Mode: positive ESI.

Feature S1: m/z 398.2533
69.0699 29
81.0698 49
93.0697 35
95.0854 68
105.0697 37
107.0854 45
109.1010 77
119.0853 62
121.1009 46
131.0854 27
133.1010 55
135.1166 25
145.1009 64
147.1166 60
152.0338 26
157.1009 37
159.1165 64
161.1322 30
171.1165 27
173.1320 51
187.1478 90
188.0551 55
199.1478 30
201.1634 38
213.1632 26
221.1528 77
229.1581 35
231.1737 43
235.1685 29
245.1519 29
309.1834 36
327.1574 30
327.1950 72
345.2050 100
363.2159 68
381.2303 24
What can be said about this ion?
Best ion formula, uncertain: C21H36NO6+. Retention 286 s.
Peaks:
  363.2159: C21H31O5+
  345.2050: C21H29O4+
  327.1950: C21H27O3+
  309.1834: C21H25O2+
  235.1685: C15H23O2+
  231.1737: C16H23O+
  221.1528: C14H21O2+
  213.1632: C16H21+
  201.1634: C15H21+
  199.1478: C15H19+
  188.0551: C7H10NO5+
  187.1478: C14H19+
  173.1320: C13H17+
  171.1165: C13H15+
  161.1322: C12H17+
  159.1165: C12H15+
  157.1009: C12H13+
  152.0338: C7H6NO3+
  147.1166: C11H15+
  145.1009: C11H13+
  135.1166: C10H15+
  133.1010: C10H13+
  131.0854: C10H11+
  119.0853: C9H11+
  109.1010: C8H13+
  107.0854: C8H11+
  105.0697: C8H9+
  95.0854: C7H11+
  93.0697: C7H9+
  81.0698: C6H9+
  69.0699: C5H9+

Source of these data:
Source: Alternaria
Instrument: Q Exactive
Study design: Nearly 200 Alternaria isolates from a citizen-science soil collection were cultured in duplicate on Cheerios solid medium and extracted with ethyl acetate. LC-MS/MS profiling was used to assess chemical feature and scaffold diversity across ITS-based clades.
Sample: material: fungal culture extract; time: 3 weeks; method: C18 reverse phase, positive ESI, Q Exactive; extract: ethyl acetate
Project: Chemical and Genetic Fungal Diversity
Accession: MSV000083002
